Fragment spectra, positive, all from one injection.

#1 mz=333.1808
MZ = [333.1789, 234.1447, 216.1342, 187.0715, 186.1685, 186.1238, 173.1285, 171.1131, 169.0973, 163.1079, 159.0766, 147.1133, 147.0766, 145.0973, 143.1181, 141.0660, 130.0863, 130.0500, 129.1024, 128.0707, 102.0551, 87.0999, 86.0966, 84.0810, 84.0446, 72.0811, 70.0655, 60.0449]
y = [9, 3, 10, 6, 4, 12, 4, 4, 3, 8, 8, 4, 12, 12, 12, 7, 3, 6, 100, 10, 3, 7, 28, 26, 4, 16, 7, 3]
ann = ["C18H25N2O4+ (precursor)", "", "", "C7H11N2O4+", "", "", "C8H17N2O2+", "", "", "C6H15N2O3+", "C6H11N2O3+", "", "C5H11N2O3+", "C6H13N2O2+", "C7H15N2O+", "C6H9N2O2+", "", "C5H8NO3+", "C6H13N2O+", "C6H10NO2+", "", "", "C5H12N+", "C5H10N+", "", "C4H10N+", "C4H8N+", ""]
ID: C18H25N2O4+ fits the precursor and fragments; [M+H]+ of C18H24N2O4. Structure not assigned. Eluted at 0.6 min.

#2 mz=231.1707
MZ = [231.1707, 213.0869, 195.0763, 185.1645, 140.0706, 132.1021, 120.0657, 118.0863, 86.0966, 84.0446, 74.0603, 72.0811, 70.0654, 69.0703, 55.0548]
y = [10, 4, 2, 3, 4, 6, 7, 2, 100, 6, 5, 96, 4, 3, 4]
ann = ["C11H23N2O3+ (precursor)", "", "", "", "", "C6H14NO2+ (loss of C5H9NO)", "C4H10NO3+", "", "C5H12N+", "C4H6NO+", "C3H8NO+", "C4H10N+", "C4H8N+", "", "C4H7+"]
ID: Likely formula C11H22N2O3 ([M+H]+, ion C11H23N2O3+). Likely class: Carboxylic acids and derivatives. (p = 0.98). Eluted at 0.8 min.

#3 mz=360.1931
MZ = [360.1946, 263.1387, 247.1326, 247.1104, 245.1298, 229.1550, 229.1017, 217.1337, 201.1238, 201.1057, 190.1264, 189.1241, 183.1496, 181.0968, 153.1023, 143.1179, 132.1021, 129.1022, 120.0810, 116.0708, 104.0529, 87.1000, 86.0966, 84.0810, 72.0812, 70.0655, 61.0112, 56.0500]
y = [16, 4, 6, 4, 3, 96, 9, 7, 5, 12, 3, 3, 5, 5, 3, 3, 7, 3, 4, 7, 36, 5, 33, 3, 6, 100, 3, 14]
ann = ["C19H26N3O4+ (precursor)", "C14H19N2O3+ (loss of C5H7NO)", "C15H19O3+", "", "", "C11H21N2O3+", "C18H13+", "C13H17N2O+", "C9H17N2O3+", "", "", "", "C10H19N2O+", "C9H13N2O2+", "", "", "C6H14NO2+", "", "", "C5H10NO2+", "", "", "C5H12N+", "", "C4H10N+", "C4H8N+", "", "C3H6N+"]
ID: The ion is C19H26N3O4+. Possibly formed in the source. (p = 0.91). Eluted at 3.1 min.

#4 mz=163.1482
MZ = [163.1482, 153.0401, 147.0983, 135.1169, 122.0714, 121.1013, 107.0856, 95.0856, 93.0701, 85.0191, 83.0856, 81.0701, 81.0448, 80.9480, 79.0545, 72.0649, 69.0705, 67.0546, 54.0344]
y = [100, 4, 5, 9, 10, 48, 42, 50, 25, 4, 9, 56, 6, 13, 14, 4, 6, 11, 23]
ann = ["C12H19+ (precursor)", "", "", "C10H15+ (loss of C2H4)", "", "C9H13+ (loss of C3H6)", "C8H11+ (loss of C4H8)", "C7H11+ (loss of C5H8)", "C7H9+ (loss of C5H10)", "", "C6H11+ (loss of C6H8)", "C6H9+ (loss of C6H10)", "", "", "C6H7+ (loss of C6H12)", "", "C5H9+ (loss of C7H10)", "C5H7+ (loss of C7H12)", ""]
ID: The ion is C12H19+. (p = 1.00). Eluted at 12.1 min.

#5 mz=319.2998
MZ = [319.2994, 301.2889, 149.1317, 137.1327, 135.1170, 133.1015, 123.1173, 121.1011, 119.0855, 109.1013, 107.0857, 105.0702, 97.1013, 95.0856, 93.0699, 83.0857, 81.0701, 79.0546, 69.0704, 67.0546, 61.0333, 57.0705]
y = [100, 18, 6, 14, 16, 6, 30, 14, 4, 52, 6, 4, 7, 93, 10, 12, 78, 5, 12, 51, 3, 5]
ann = ["C22H39O+ (precursor)", "C22H37+ (loss of H2O)", "C11H17+", "C10H17+", "C10H15+", "C10H13+", "C9H15+", "C9H13+", "C9H11+", "C8H13+", "C8H11+", "C8H9+", "C7H13+", "C7H11+", "C7H9+", "C6H11+", "C6H9+", "C6H7+", "C5H9+", "C5H7+", "", "C4H9+"]
ID: The ion is C22H39O+. Likely class: Fatty Acyls. (p = 1.00). Eluted at 12.3 min.

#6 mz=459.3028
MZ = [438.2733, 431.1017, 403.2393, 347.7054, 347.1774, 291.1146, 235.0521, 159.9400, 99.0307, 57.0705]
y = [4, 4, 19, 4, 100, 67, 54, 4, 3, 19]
ann = ["", "", "C24H36O3P+ (loss of C4H8)", "", "C20H28O3P+", "C16H20O3P+", "C12H12O3P+", "", "", "C4H9+"]
ID: The ion is C28H44O3P+. Likely class: Benzene and substituted derivatives. (p = 0.98). Eluted at 12.5 min.

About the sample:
Mass spectrometer: Q Exactive
Preparation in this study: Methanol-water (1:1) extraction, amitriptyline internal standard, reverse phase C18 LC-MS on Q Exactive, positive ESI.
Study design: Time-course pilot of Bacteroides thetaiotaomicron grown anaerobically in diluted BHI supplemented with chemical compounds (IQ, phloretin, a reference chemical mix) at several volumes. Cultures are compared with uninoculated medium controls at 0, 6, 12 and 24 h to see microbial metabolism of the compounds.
Time: 6 h
Extract: methanol-water (1:1)
Setting: anaerobic
Treatment: none (BHI only)
Run type: medium control
Medium: diluted BHI
Method: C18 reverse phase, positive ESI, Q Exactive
Data set: Bacteroides thetaiotaomicron
MassIVE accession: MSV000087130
